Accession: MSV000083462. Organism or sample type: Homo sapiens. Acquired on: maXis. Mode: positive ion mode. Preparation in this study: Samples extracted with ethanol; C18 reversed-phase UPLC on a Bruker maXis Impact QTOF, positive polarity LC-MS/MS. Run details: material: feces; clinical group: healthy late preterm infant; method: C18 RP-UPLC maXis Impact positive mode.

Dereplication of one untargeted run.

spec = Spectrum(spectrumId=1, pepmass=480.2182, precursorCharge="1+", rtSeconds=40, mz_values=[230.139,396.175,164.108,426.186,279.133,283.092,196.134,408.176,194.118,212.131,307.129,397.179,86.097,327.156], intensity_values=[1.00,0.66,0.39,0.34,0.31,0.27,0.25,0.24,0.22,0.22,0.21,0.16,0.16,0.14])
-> Likely formula C19H33N3O11 ([M+H]+, ion C19H34N3O11+). Confidence 0.91.
Peak formulas, by exact mass: m/z 86.097 C5H12N+; m/z 164.108 C10H14NO+; m/z 194.118 C11H16NO2+; m/z 196.134 C11H18NO2+; m/z 212.131 C14H16N2+•; m/z 230.139 C11H20NO4+; m/z 327.156 C15H23N2O6+

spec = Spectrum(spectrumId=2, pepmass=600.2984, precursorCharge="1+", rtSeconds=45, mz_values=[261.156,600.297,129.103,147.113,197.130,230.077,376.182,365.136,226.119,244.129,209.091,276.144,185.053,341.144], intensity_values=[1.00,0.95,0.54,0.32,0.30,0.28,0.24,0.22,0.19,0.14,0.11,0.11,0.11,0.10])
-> Likely formula C25H41N7O10 ([M+H]+, ion C25H42N7O10+). Class: Peptidomimetics. Confidence 0.96.
Peak formulas, by exact mass: m/z 129.103 C6H13N2O+; m/z 147.113 C6H15N2O2+; m/z 197.130 C10H17N2O2+; m/z 226.119 C10H16N3O3+; m/z 230.077 C8H12N3O5+; m/z 365.136 C17H21N2O7+; m/z 600.297 C25H42N7O10+ precursor
Candidates for C25H41N7O10 [M+H]+, with the chance of each: CCC(C)C(NC(=O)C1CCC(=O)N1)C(=O)NC(CC(=O)O)C(=O)NC(CC(N)=O)C(=O)NC(CCCCN)C(=O)O (in silico), p=0.15; none of these, p=0.85

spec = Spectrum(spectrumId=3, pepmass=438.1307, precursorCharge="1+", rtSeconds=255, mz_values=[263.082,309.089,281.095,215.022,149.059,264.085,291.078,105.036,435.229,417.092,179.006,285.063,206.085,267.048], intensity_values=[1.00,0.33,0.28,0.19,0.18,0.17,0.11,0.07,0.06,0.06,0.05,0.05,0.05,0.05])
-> Likely formula C22H19N3O7 ([M+H]+, ion C22H20N3O7+). Class: Carboxylic acids and derivatives. Confidence 0.91.
Peak formulas, by exact mass: m/z 149.059 C7H7N3O+•; m/z 263.082 C16H11N2O2+; m/z 281.095 C16H13N2O3+; m/z 291.078 C17H11N2O3+; m/z 309.089 C17H13N2O4+
Candidates for C22H19N3O7 [M+H]+, with the chance of each: O=C(O)CCC(NC(=O)c1cc2c([nH]c3ccccc32)c(-c2ccc(CO)o2)n1)C(=O)O (in silico), p=0.21; none of these, p=0.79

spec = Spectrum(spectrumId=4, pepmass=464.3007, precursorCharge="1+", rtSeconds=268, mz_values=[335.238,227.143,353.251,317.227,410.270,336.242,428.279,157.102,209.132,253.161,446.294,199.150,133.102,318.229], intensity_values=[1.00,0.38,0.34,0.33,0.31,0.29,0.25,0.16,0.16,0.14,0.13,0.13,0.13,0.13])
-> Likely formula C26H41NO6 ([M+H]+, ion C26H42NO6+). Class: Steroids and steroid derivatives. Confidence 0.93.
Peak formulas, by exact mass: m/z 133.102 C10H13+; m/z 157.102 C12H13+; m/z 199.150 C15H19+; m/z 209.132 C16H17+; m/z 227.143 C16H19O+; m/z 253.161 C18H21O+; m/z 317.227 C24H29+; m/z 335.238 C24H31O+; m/z 353.251 C24H33O2+; m/z 410.270 C26H36NO3+; m/z 428.279 C26H38NO4+; m/z 446.294 C26H40NO5+
Candidates for C26H41NO6 [M+H]+, with the chance of each: 7-oxo-glycodeoxycholate, CC(CCC(=O)NCC(=O)O)C1CCC2C3C(=O)CC4CC(O)CCC4(C)C3CC(O)C12C, p=0.49; none of these, p=0.51

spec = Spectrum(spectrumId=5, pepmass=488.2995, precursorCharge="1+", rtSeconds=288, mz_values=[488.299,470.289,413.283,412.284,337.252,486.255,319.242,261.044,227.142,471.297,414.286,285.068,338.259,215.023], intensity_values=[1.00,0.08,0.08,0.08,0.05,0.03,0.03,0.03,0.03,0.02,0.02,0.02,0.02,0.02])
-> glycocholic acid, CC(CCC(=O)NCC(=O)O)C1CCC2C3C(O)CC4CC(O)CCC4(C)C3CC(O)C12C or a close isomer (C26H43NO6, [M+Na]+). Class: Steroids and steroid derivatives. Confidence 0.97.
Peak formulas, by exact mass: m/z 227.142 C14H20NaO+; m/z 338.259 C22H35NaO+•; m/z 470.289 C26H41NNaO5+; m/z 471.297 C26H42NNaO5+•; m/z 488.299 C26H43NNaO6+ precursor
Candidates for C26H43NO6 [M+Na]+, with the chance of each: glycocholic acid, CC(CCC(=O)NCC(=O)O)C1CCC2C3C(O)CC4CC(O)CCC4(C)C3CC(O)C12C, p=0.30; CC(CCC(=O)NCC(=O)O)C1CCC2C3(O)CCC4CC(O)CCC4(C)C3CC(O)C12C, p=0.13; CC(CCC(=O)NCC(=O)O)C1CCC2C3CC(O)C4CC(O)CCC4(C)C3CC(O)C12C, p=0.06; none of these, p=0.51

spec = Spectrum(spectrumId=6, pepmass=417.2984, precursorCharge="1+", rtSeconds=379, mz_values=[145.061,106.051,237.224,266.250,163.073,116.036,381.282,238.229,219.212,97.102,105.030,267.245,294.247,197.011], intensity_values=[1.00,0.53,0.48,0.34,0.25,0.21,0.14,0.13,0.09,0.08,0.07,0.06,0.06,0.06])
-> Likely formula C21H40N2O6 ([M+H]+, ion C21H41N2O6+). Class: Carboxylic acids and derivatives. Confidence 0.96.
Peak formulas, by exact mass: m/z 97.102 C7H13+; m/z 105.030 C2H5N2O3+; m/z 106.051 C3H8NO3+; m/z 116.036 C4H6NO3+; m/z 145.061 C5H9N2O3+; m/z 163.073 C5H11N2O4+; m/z 219.212 C16H27+; m/z 266.250 C17H32NO+; m/z 267.245 C16H31N2O+
Candidates for C21H40N2O6 [M+H]+, with the chance of each: CCCCCCCCCCCCCC(O)CC(=O)NCC(=O)NC(CO)C(=O)O (in silico), p=0.18; CC(C)CCCCCCCCCCC(O)CC(=O)NCC(=O)NC(CO)C(=O)O (in silico), p=0.04; none of these, p=0.78
